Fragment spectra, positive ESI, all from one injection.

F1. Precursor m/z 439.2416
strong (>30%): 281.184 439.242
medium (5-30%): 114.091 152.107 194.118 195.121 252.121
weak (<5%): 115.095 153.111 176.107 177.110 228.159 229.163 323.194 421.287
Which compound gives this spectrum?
Likely formula C20H36N2O7 ([M+Na]+, ion C20H36N2NaO7+). Class: Fatty Acyls. This ion alone may not settle the call. Retention 5.6 min.

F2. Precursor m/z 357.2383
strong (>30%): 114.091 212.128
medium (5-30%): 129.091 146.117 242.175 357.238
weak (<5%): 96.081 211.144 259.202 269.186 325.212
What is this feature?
Likely formula C18H32N2O5 ([M+H]+, ion C18H33N2O5+). Class: Fatty Acyls. Retention 5.8 min.
Chance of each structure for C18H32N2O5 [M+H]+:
  0.10 COC(=O)CCCCCNC(=O)CCCCCNC(=O)CCC(C)=O (in silico)
  0.90 something else

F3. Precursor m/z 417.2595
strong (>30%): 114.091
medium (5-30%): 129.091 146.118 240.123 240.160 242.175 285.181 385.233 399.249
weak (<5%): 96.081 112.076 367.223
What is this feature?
Likely formula C20H36N2O7 ([M+H]+, ion C20H37N2O7+). Class: Fatty Acyls. Retention 5.6 min.

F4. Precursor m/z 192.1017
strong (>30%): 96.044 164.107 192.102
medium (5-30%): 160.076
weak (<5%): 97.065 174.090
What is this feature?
The ion is C11H14NO2+. Retention 5.3 min.

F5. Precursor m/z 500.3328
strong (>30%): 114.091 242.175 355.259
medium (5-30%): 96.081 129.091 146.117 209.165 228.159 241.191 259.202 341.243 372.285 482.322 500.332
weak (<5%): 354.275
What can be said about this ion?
Likely formula C25H45N3O7 ([M+H]+, ion C25H46N3O7+). Class: Fatty Acyls. Retention 5.8 min.

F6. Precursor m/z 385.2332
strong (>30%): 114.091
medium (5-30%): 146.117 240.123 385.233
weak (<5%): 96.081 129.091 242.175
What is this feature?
Fragments: 240.123 C12H18NO4+, 114.091 C6H12NO+. Likely formula C19H32N2O6 ([M+H]+, ion C19H33N2O6+). Class: Fatty Acyls. Retention 5.3 min.

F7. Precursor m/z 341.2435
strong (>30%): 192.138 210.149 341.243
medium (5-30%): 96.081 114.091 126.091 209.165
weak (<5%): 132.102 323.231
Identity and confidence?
The ion is C18H33N2O4+. Possibly formed in the source. Retention 5.7 min.

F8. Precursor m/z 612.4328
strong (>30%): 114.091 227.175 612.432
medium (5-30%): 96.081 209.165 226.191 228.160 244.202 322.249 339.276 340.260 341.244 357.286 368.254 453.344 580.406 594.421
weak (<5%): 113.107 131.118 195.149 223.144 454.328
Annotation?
Likely formula C31H57N5O7 ([M+H]+, ion C31H58N5O7+). Retention 5.4 min.
Chance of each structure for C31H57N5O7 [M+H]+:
  0.10 COC(=O)CCCCC(=O)NCCCCCC(=O)NCCCCCC(=O)NCCCCCC(=O)NCCCCCC(N)=O (in silico)
  0.90 something else

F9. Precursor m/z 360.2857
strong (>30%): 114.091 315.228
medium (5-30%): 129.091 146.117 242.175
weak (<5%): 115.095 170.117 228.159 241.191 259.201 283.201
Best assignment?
The ion is C18H38N3O4+. Retention 5.5 min.

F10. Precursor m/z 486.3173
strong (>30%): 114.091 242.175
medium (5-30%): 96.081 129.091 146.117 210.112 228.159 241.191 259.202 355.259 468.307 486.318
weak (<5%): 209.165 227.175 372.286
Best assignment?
Likely formula C24H43N3O7 ([M+H]+, ion C24H44N3O7+). Class: Fatty Acyls. Retention 5.5 min.
Chance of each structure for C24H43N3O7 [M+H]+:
  0.16 COC(=O)CCCCCNC(=O)CCCCCNC(=O)CCCCCNC(=O)CCCC(=O)O (in silico)
  0.05 O=C(O)CCCCCNC(=O)CCCCCNC(=O)CCCCCNC(=O)CCCCC(=O)O
  0.79 something else

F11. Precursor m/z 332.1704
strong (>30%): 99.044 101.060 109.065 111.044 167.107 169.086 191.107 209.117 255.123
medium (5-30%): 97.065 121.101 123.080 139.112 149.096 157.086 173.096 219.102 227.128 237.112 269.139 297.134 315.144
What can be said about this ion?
The ion is C15H26NO7+. Retention 5.6 min.

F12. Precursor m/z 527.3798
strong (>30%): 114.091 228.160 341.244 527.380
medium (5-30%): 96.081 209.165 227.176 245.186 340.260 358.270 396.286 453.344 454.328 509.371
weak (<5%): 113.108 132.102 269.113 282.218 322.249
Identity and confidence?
Fragment formulas: 509.371 C27H49N4O5+, 454.328 C24H44N3O5+, 341.244 C18H33N2O4+, 245.186 C12H25N2O3+, 228.160 C12H22NO3+, 114.091 C6H12NO+. Likely formula C27H50N4O6 ([M+H]+, ion C27H51N4O6+). Class: Fatty Acyls. Retention 5.2 min.
Chance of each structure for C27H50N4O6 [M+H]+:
  0.22 CCC(=O)NCCCCCC(=O)NCCCCCC(=O)NCCCCCC(=O)NCCCCCC(=O)O (in silico)
  0.78 something else

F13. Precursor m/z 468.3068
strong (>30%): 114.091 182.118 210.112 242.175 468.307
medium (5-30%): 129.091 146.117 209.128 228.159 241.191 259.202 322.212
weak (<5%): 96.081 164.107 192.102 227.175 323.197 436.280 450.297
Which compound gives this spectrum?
Fragments: 242.175 C13H24NO3+, 210.112 C11H16NO3+, 182.118 C10H16NO2+, 114.091 C6H12NO+. Likely formula C24H41N3O6 ([M+H]+, ion C24H42N3O6+). Class: Carboxylic acids and derivatives. Retention 5.7 min.
Chance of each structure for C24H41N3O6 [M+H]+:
  0.14 COC(=O)CCCCCNC(=O)CCCCCNC(=O)CCCCCN1C(=O)CC(C)C1=O (in silico)
  0.86 something else

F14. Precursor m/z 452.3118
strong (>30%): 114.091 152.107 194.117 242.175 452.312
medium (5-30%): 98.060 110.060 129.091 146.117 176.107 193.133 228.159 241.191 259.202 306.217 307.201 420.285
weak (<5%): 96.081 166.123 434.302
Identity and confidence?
Likely formula C24H41N3O5 ([M+H]+, ion C24H42N3O5+). Retention 5.6 min.

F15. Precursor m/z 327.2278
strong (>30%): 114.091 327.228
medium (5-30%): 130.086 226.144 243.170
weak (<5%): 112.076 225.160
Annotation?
The ion is C17H31N2O4+. Retention 5.3 min.

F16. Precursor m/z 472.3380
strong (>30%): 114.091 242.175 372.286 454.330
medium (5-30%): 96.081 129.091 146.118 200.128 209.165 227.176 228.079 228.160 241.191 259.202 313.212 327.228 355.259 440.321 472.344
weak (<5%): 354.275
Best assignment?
Likely formula C24H45N3O6 ([M+H]+, ion C24H46N3O6+). Retention 5.5 min.

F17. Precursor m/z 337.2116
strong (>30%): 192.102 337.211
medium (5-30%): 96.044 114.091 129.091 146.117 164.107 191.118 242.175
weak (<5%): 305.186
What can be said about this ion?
Fragment formulas: 192.102 C11H14NO2+, 96.044 C5H6NO+. Likely formula C18H28N2O4 ([M+H]+, ion C18H29N2O4+). Retention 5.7 min.

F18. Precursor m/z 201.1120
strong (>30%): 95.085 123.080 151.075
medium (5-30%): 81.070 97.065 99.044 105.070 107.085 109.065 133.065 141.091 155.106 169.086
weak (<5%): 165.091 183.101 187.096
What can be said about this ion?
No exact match. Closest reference: Cantharidin, CC12C(=O)OC(=O)C1(C)C1CCC2O1 ([M+H]+ 197.0808), shifted by +4.0313 (+H4). That gives C10H16O4 ([M+H]+). The scaffold is a hypothesis. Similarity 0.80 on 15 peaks. Retention 5.4 min.

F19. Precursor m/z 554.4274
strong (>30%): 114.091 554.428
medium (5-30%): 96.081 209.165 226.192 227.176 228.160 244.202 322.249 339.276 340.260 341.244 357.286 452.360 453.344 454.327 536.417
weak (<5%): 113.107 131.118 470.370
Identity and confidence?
Likely formula C29H55N5O5 ([M+H]+, ion C29H56N5O5+). Retention 5.6 min.

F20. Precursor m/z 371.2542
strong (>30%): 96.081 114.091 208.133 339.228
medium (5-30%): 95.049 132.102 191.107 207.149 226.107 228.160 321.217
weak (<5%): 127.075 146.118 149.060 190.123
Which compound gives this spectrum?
Likely formula C19H34N2O5 ([M+H]+, ion C19H35N2O5+). Class: Fatty Acyls. Retention 5.4 min.

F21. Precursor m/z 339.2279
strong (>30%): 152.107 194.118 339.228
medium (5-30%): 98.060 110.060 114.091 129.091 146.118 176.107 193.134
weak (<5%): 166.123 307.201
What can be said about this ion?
The ion is C18H31N2O4+. Class: Fatty Acyls. Retention 5.3 min.

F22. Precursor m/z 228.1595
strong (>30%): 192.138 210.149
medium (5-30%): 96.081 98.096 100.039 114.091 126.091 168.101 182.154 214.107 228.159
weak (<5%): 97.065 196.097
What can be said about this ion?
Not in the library, but it fragments like swainsonine (OC1CN2CCCC(O)C2C1O) offset by +54.0470 = +C4H6. That gives C12H21NO3 ([M+H]+). The scaffold is a hypothesis. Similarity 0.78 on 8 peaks. Possibly an in-source product of F16. Retention 5.5 min.

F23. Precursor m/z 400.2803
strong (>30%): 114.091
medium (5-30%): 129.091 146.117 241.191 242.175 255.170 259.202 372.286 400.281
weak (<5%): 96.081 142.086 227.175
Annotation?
Likely formula C20H37N3O5 ([M+H]+, ion C20H38N3O5+). Retention 5.3 min.
Chance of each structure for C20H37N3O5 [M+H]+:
  0.17 COC(=O)CCCCCNC(=O)CCCCCNC(=O)CCCCCNC=O (in silico)
  0.83 something else

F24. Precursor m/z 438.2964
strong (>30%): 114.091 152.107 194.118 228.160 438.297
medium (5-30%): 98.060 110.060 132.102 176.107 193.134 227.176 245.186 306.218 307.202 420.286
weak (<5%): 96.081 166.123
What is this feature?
Likely formula C23H39N3O5 ([M+H]+, ion C23H40N3O5+). Retention 5.6 min.

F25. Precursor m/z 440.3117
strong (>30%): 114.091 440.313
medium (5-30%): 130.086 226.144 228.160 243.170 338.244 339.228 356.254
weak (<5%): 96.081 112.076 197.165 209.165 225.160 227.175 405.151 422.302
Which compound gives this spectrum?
Fragment formulas: 339.228 C18H31N2O4+, 243.170 C12H23N2O3+, 226.144 C12H20NO3+, 114.091 C6H12NO+. The ion is C23H42N3O5+. Retention 5.7 min.

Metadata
Source given for the study: environmental samples
Instrument: Q Exactive
Study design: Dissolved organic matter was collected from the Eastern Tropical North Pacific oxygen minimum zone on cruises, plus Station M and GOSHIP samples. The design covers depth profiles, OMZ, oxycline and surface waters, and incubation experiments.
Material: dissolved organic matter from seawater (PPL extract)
Extract: solid phase extraction (PPL), methanol
Method: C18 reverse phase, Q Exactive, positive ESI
Project: Lab ETNP 2017 and 2018
